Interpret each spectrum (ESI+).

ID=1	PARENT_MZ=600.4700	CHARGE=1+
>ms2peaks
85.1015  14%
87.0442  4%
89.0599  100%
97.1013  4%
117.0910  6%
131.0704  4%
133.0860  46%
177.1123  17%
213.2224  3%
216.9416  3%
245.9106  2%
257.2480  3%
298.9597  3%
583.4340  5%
Formula C30H62O10, ion [M+NH4]+. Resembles Polidocanol (C(C)CCCCCCCCCCOCCOCCOCCOCCOCCOCCOCCOCCOCCO) but not peak for peak; possibly an isomer. Branching and double-bond position are not determined by this spectrum. (Organic oxygen compounds > Organooxygen compounds). RT 412 s.
Peak assignments: 85.1015 = C6H13+; 89.0599 = C4H9O2+; 117.0910 = C6H13O2+; 133.0860 = C6H13O3+; 177.1123 = C8H17O4+; 257.2480 = C16H33O2+

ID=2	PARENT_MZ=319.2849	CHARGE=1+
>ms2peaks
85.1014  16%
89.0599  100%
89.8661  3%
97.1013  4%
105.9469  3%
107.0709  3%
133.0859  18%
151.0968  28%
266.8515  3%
Tentative: Triethylene Glycol Monododecyl Ether (C18H38O4, [M+H]+), CCCCCCCCCCCCOCCOCCOCCO, or a close isomer. The spectrum does not place double bonds or branches. RT 419 s.
Peak assignments: 85.1014 = C6H13+; 97.1013 = C7H13+; 107.0709 = C4H11O3+; 151.0968 = C6H15O4+ (C12H24 lost)

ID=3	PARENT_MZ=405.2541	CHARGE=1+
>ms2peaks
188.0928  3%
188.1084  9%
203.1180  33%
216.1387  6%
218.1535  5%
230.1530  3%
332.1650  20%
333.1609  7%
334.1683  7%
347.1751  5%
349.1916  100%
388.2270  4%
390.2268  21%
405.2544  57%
Ion formula probably C26H33N2O2+. RT 422 s.
Peak assignments: 203.1180 = C12H15N2O+; 216.1387 = C14H18NO+ (C12H15NO lost); 218.1535 = C14H20NO+ (C12H13NO lost); 332.1650 = C22H22NO2+ (C4H11N lost); 333.1609 = C21H21N2O2+ (C5H12 lost); 347.1751 = C22H23N2O2+ (C4H10 lost); 349.1916 = C22H25N2O2+ (C4H8 lost); 388.2270 = C26H30NO2+ (NH3 lost); 405.2544 = C26H33N2O2+ precursor
Ranked candidates for C26H32N2O2 [M+H]+: CCOc1ccc2c(c1)C(C)=CC(C)(C)N2c1cc(O)cc2c1NC(C)(C)C=C2C, p=17%; none of these, p=83%

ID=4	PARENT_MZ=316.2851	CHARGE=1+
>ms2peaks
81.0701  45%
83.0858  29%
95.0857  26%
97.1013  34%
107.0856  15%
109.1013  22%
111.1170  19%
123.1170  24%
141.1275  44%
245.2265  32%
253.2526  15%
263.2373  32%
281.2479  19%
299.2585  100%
Composition C18H38NO3+; not identified further. Likely class: Fatty Acyls. RT 422 s.
Peak assignments: 81.0701 = C6H9+; 83.0858 = C6H11+; 95.0857 = C7H11+; 97.1013 = C7H13+; 107.0856 = C8H11+; 109.1013 = C8H13+; 111.1170 = C8H15+; 123.1170 = C9H15+ (C9H23NO3 lost); 141.1275 = C9H17O+ (C9H21NO2 lost); 245.2265 = C18H29+ (H9NO3 lost); 253.2526 = C17H33O+ (CH5NO2 lost); 263.2373 = C18H31O+ (2 H2O + NH3 lost); 281.2479 = C18H33O2+ (H2O + NH3 lost); 299.2585 = C18H35O3+ (NH3 lost)

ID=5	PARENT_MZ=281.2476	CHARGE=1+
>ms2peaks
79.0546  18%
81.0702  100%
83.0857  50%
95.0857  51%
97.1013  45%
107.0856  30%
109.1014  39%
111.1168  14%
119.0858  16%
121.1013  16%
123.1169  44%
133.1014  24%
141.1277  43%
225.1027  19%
Composition C18H33O2+; not identified further. Likely class: Fatty Acyls. Possibly an in-source product of scan 4. RT 423 s.
Peak assignments: 79.0546 = C6H7+; 81.0702 = C6H9+; 83.0857 = C6H11+ (C12H22O2 lost); 95.0857 = C7H11+ (C11H22O2 lost); 97.1013 = C7H13+ (C11H20O2 lost); 107.0856 = C8H11+ (C10H22O2 lost); 109.1014 = C8H13+ (C10H20O2 lost); 111.1168 = C8H15+ (C10H18O2 lost); 119.0858 = C9H11+ (C9H22O2 lost); 121.1013 = C9H13+ (C9H20O2 lost); 123.1169 = C9H15+ (C9H18O2 lost); 133.1014 = C10H13+ (C8H20O2 lost); 141.1277 = C9H17O+ (C9H16O lost)

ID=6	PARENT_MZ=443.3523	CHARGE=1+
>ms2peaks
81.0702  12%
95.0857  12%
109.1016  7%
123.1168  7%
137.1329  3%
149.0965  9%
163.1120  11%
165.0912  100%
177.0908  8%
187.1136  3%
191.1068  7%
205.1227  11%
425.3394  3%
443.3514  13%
Composition C29H47O3+; not identified further. Likely class: Prenol lipids. RT 423 s.
Peak assignments: 81.0702 = C6H9+; 95.0857 = C7H11+; 109.1016 = C8H13+; 123.1168 = C9H15+; 149.0965 = C10H13O+; 163.1120 = C11H15O+; 165.0912 = C10H13O2+; 177.0908 = C11H13O2+; 191.1068 = C12H15O2+; 205.1227 = C13H17O2+; 443.3514 = C29H47O3+ precursor

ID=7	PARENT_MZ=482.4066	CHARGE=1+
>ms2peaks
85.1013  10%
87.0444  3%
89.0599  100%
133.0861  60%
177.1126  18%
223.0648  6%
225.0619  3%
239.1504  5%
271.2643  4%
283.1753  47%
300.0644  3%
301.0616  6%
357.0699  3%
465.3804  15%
Ion C25H56NO7+, likely [M+NH4]+ of C25H52O7; structure open. Likely class: Organooxygen compounds. RT 439 s.
Peak assignments: 85.1013 = C6H13+; 283.1753 = C12H27O7+ (C13H29N lost); 465.3804 = C25H53O7+ (NH3 lost)
Ranked candidates for C25H52O7 [M+NH4]+: CCCCCCCCCCCCCOCCOCCOCCOCCOCCOCCO, p=28%; CCCCCCCCCCCC(C)OCCOCCOCCOCCOCCOCCO (in silico), p=6%; none of these, p=66%

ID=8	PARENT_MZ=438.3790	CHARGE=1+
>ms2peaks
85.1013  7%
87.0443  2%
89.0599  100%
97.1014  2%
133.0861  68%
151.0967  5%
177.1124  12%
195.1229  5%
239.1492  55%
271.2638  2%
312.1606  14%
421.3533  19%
Ion C23H52NO6+, likely [M+NH4]+ of C23H48O6; structure open. Likely class: Organooxygen compounds. RT 439 s.
Peak assignments: 85.1013 = C6H13+; 151.0967 = C6H15O4+; 195.1229 = C8H19O5+; 239.1492 = C10H23O6+ (C13H29N lost); 421.3533 = C23H49O6+ (NH3 lost)
Ranked candidates for C23H48O6 [M+NH4]+: 2-[2-[2-[2-(2-tridecoxyethoxy)ethoxy]ethoxy]ethoxy]ethanol, CCCCCCCCCCCCCOCCOCCOCCOCCOCCO, p=30%; none of these, p=70%

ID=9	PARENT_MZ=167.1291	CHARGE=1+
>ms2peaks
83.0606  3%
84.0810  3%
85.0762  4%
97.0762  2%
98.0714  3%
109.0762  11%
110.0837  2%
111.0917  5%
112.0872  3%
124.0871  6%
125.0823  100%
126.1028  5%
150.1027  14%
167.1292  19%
Ion C8H15N4+, likely [M+H]+ of C8H14N4; structure open. RT 450 s.
Peak assignments: 109.0762 = C6H9N2+ (C2H6N2 lost); 111.0917 = C6H11N2+ (C2H4N2 lost); 124.0871 = C6H10N3+ (C2H5N lost); 125.0823 = C5H9N4+ (C3H6 lost); 126.1028 = C6H12N3+ (C2H3N lost); 150.1027 = C8H12N3+ (NH3 lost); 167.1292 = C8H15N4+ precursor

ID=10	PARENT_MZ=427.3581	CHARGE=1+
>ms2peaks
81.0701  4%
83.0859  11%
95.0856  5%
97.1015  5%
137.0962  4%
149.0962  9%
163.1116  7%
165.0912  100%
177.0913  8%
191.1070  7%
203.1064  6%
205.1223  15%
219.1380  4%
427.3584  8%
Composition C29H47O2+; not identified further. Likely class: Prenol lipids. RT 454 s.
Peak assignments: 81.0701 = C6H9+; 83.0859 = C6H11+; 95.0856 = C7H11+; 97.1015 = C7H13+; 149.0962 = C10H13O+; 163.1116 = C11H15O+; 165.0912 = C10H13O2+; 177.0913 = C11H13O2+; 191.1070 = C12H15O2+; 203.1064 = C13H15O2+; 205.1223 = C13H17O2+; 427.3584 = C29H47O2+ precursor

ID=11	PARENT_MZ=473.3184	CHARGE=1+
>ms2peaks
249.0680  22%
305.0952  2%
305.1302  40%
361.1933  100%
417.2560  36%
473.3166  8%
Ion C29H46O3P+, likely [M+H]+ of C29H45O3P; structure open. Likely class: Benzene and substituted derivatives. RT 472 s.
Peak assignments: 249.0680 = C13H14O3P+; 305.1302 = C17H22O3P+ (C12H24 lost); 361.1933 = C21H30O3P+ (C8H16 lost); 417.2560 = C25H38O3P+ (C4H8 lost); 473.3166 = C29H46O3P+ precursor
Ranked candidates for C29H45O3P [M+H]+: CC(C)(C)c1ccc(OP(C)(=O)Oc2ccc(C(C)(C)C)cc2C(C)(C)C)c(C(C)(C)C)c1, p=25%; bis(2,4-ditert-butylphenyl) methyl phosphite, COP(Oc1ccc(C(C)(C)C)cc1C(C)(C)C)Oc1ccc(C(C)(C)C)cc1C(C)(C)C, p=14%; Cc1cc(C(C)(C)C)c(OP(O)Oc2ccc(C(C)(C)C)cc2C(C)(C)C)c(C(C)(C)C)c1, p=11%; none of these, p=50%

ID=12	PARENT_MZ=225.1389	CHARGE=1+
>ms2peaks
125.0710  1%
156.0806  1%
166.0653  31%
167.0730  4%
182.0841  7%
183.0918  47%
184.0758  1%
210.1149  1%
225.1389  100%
Ion C15H17N2+, likely [M+H]+ of C15H16N2; structure open. RT 502 s.
Peak assignments: 166.0653 = C12H8N+ (C3H9N lost); 182.0841 = C12H10N2+•; 183.0918 = C12H11N2+ (C3H6 lost); 225.1389 = C15H17N2+ precursor

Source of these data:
Species: Mus musculus
Instrument: Q Exactive
Run details: material: feces
Project: IHCair BSH mouse fecal QE
